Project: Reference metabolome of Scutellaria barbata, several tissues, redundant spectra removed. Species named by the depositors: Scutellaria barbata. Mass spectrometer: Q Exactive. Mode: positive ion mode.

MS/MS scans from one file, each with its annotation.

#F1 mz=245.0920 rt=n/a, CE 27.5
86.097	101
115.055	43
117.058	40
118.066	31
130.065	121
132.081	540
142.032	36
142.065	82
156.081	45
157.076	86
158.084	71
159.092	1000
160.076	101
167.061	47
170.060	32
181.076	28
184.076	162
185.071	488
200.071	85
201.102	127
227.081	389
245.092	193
Ion formula C13H13N2O3+; adduct and structure open.
Assigned peaks: 115.055 C9H7+ loss of C4H6N2O3; 130.065 C9H8N+ loss of C4H5NO3; 132.081 C9H10N+ loss of C4H3NO3; 142.065 C10H8N+ loss of C3H5NO3; 156.081 C11H10N+ loss of C2H3NO3; 157.076 C10H9N2+ loss of C3H4O3; 159.092 C10H11N2+ loss of C3H2O3; 160.076 C10H10NO+ loss of C3H3NO2; 167.061 C11H7N2+ loss of C2H6O3; 184.076 C12H10NO+ loss of CH3NO2; 185.071 C11H9N2O+ loss of C2H4O2; 200.071 C12H10NO2+ loss of CH3NO; 201.102 C12H13N2O+ loss of CO2; 227.081 C13H11N2O2+ loss of H2O; 245.092 precursor
Possible structures for C13H12N2O3 [M+H]+ (probability): O=C(O)CC(=O)NC=Cc1c[nH]c2ccccc12 (in silico) 0.10; 4-(1H-indol-3-yl)-2-oxopyrrolidine-3-carboxylic acid, O=C(O)C1C(=O)NCC1c1c[nH]c2ccccc12 0.08; none of these 0.82

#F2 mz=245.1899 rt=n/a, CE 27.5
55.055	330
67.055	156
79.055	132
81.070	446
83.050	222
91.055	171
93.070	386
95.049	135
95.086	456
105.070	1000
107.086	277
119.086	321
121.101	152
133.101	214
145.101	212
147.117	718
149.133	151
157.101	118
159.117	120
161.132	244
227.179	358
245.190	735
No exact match. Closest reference: Androsterone, CC12CCC3C(CCC4CC(O)CCC43C)C1CCC2=O ([M+H-H2O]+ 273.2213), shifted by -28.0313 (-C2H4). Ion formula C17H25O+. The scaffold is a hypothesis.
Assigned peaks: 55.055 C4H7+ loss of C13H18O; 67.055 C5H7+ loss of C12H18O; 79.055 C6H7+ loss of C11H18O; 81.070 C6H9+ loss of C11H16O; 91.055 C7H7+ loss of C10H18O; 93.070 C7H9+ loss of C10H16O; 95.049 C6H7O+ loss of C11H18; 95.086 C7H11+ loss of C10H14O; 105.070 C8H9+ loss of C9H16O; 107.086 C8H11+ loss of C9H14O; 119.086 C9H11+ loss of C8H14O; 121.101 C9H13+ loss of C8H12O; 133.101 C10H13+ loss of C7H12O; 145.101 C11H13+ loss of C6H12O; 147.117 C11H15+ loss of C6H10O; 149.133 C11H17+ loss of C6H8O; 157.101 C12H13+ loss of C5H12O; 159.117 C12H15+ loss of C5H10O; 161.132 C12H17+ loss of C5H8O; 227.179 C17H23+ loss of H2O; 245.190 precursor

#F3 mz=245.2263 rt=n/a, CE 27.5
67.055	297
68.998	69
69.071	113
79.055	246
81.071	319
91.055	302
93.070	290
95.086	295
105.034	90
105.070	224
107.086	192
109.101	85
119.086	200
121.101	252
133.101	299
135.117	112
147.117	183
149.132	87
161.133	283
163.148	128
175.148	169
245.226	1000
Ion formula C18H29+; adduct and structure open.
Assigned peaks: 67.055 C5H7+ loss of C13H22; 69.071 C5H9+ loss of C13H20; 79.055 C6H7+ loss of C12H22; 81.071 C6H9+ loss of C12H20; 91.055 C7H7+ loss of C11H22; 93.070 C7H9+ loss of C11H20; 95.086 C7H11+ loss of C11H18; 105.070 C8H9+ loss of C10H20; 107.086 C8H11+ loss of C10H18; 109.101 C8H13+ loss of C10H16; 119.086 C9H11+ loss of C9H18; 121.101 C9H13+ loss of C9H16; 133.101 C10H13+ loss of C8H16; 135.117 C10H15+ loss of C8H14; 147.117 C11H15+ loss of C7H14; 149.132 C11H17+ loss of C7H12; 161.133 C12H17+ loss of C6H12; 163.148 C12H19+ loss of C6H10; 175.148 C13H19+ loss of C5H10; 245.226 precursor

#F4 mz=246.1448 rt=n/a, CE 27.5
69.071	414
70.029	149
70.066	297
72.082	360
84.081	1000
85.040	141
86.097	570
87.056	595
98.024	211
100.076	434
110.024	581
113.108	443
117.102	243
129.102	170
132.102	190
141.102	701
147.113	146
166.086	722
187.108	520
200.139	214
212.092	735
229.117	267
Likely formula C10H19N3O4 ([M+H]+, ion C10H20N3O4+).
Assigned peaks: 69.071 C5H9+ loss of C5H11N3O4; 70.029 C3H4NO+ loss of C7H16N2O3; 70.066 C4H8N+ loss of C6H12N2O4; 72.082 C4H10N+ loss of C6H10N2O4; 84.081 C5H10N+ loss of C5H10N2O4; 85.040 C3H5N2O+ loss of C7H15NO3; 86.097 C5H12N+ loss of C5H8N2O4; 87.056 C3H7N2O+ loss of C7H13NO3; 98.024 C4H4NO2+ loss of C6H16N2O2; 100.076 C5H10NO+ loss of C5H10N2O3; 110.024 C5H4NO2+ loss of C5H16N2O2; 113.108 C6H13N2+ loss of C4H7NO4; 117.102 C5H13N2O+ loss of C5H7NO3; 129.102 C6H13N2O+ loss of C4H7NO3; 132.102 C6H14NO2+ loss of C4H6N2O2; 141.102 C7H13N2O+ loss of C3H7NO3; 147.113 C6H15N2O2+ loss of C4H5NO2; 166.086 C9H12NO2+ loss of CH8N2O2; 187.108 C8H15N2O3+ loss of C2H5NO; 200.139 C9H18N3O2+ loss of CH2O2
Possible structures for C10H19N3O4 [M+H]+ (probability): Asparaginyl-Isoleucine, CCC(C)C(NC(=O)C(N)CC(N)=O)C(=O)O 0.18; Asn-Leu, CC(C)CC(NC(=O)C(N)CC(N)=O)C(=O)O 0.04; none of these 0.78

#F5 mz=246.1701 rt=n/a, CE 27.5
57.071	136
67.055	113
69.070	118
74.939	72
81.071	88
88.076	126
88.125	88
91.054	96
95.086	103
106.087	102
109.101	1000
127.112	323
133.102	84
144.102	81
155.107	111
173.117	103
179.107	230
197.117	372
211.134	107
Likely formula C12H20O4 ([M+NH4]+, ion C12H24NO4+).
Assigned peaks: 57.071 C4H9+ loss of C8H15NO4; 69.070 C5H9+ loss of C7H15NO4; 81.071 C6H9+ loss of C6H15NO4; 91.054 C7H7+ loss of C5H17NO4; 95.086 C7H11+ loss of C5H13NO4; 109.101 C8H13+ loss of C4H11NO4; 127.112 C8H15O+ loss of C4H9NO3; 133.102 C10H13+ loss of C2H11NO4; 155.107 C9H15O2+ loss of C3H9NO2; 173.117 C9H17O3+ loss of C3H7NO; 179.107 C11H15O2+ loss of CH9NO2; 197.117 C11H17O3+ loss of CH7NO; 211.134 C12H19O3+ loss of H2O + NH3

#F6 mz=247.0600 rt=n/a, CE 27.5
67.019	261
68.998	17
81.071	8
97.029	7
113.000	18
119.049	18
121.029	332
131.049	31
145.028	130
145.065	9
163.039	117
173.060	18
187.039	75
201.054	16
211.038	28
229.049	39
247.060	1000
Likely formula C13H10O5 ([M+H]+, ion C13H11O5+).
Assigned peaks: 67.019 C4H3O+ loss of C9H8O4; 68.998 C3HO2+ loss of C10H10O3; 119.049 C8H7O+ loss of C5H4O4; 121.029 C7H5O2+ loss of C6H6O3; 131.049 C9H7O+ loss of C4H4O4; 145.028 C9H5O2+ loss of C4H6O3; 163.039 C9H7O3+ loss of C4H4O2; 173.060 C11H9O2+ loss of C2H2O3; 187.039 C11H7O3+ loss of C2H4O2; 201.054 C12H9O3+ loss of CH2O2; 211.038 C13H7O3+ loss of 2 H2O; 229.049 C13H9O4+ loss of H2O; 247.060 precursor
Possible structures for C13H10O5 [M+H]+ (probability): (2-hydroxyphenyl)-(2,4,6-trihydroxyphenyl)methanone, O=C(c1ccccc1O)c1c(O)cc(O)cc1O 0.26; iriflophenone, O=C(c1ccc(O)cc1)c1c(O)cc(O)cc1O 0.04; none of these 0.70

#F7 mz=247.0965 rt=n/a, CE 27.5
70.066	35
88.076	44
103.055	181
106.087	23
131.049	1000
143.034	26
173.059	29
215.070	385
Likely formula C14H14O4 ([M+H]+, ion C14H15O4+).
Assigned peaks: 103.055 C8H7+ loss of C6H8O4; 131.049 C9H7O+ loss of C5H8O3; 215.070 C13H11O3+ loss of CH4O
Possible structures for C14H14O4 [M+H]+ (probability): methyl (E)-3,5-dioxo-7-phenylhept-6-enoate, COC(=O)CC(=O)CC(=O)C=Cc1ccccc1 0.31; methyl 2,4-dioxo-6-phenylcyclohexane-1-carboxylate, COC(=O)C1C(=O)CC(=O)CC1c1ccccc1 0.25; COC(=O)C1=C(C)OC(c2ccccc2)CC1=O 0.04; COC(=O)C(C(C)=O)C(=O)C=Cc1ccccc1 (in silico) 0.03; none of these 0.37

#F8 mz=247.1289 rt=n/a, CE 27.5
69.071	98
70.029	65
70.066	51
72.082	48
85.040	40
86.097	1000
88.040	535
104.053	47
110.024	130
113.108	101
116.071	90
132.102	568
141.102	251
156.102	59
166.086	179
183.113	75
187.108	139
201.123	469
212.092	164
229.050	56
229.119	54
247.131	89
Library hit: aspartylleucine; C10H18N2O5; [M+H]+; CC(C)CC(NC(=O)C(N)CC(=O)O)C(=O)O. A positional isomer or stereoisomer could give the same spectrum.
Assigned peaks: 69.071 C5H9+ loss of C5H10N2O5; 70.029 C3H4NO+ loss of C7H15NO4; 70.066 C4H8N+ loss of C6H11NO5; 72.082 C4H10N+ loss of C6H9NO5; 85.040 C3H5N2O+ loss of C7H14O4; 86.097 C5H12N+ loss of C5H7NO5; 88.040 C3H6NO2+ loss of C7H13NO3; 110.024 C5H4NO2+ loss of C5H15NO3; 113.108 C6H13N2+ loss of C4H6O5; 116.071 C5H10NO2+ loss of C5H9NO3; 132.102 C6H14NO2+ loss of C4H5NO3; 141.102 C7H13N2O+ loss of C3H6O4; 156.102 C8H14NO2+ loss of C2H5NO3; 166.086 C9H12NO2+ loss of CH7NO3; 183.113 C9H15N2O2+ loss of CH2O2 + H2O; 187.108 C8H15N2O3+ loss of C2H4O2; 201.123 C9H17N2O3+ loss of CH2O2; 212.092 C10H14NO4+ loss of H2O + NH3; 229.119 C10H17N2O4+ loss of H2O; 247.131 precursor
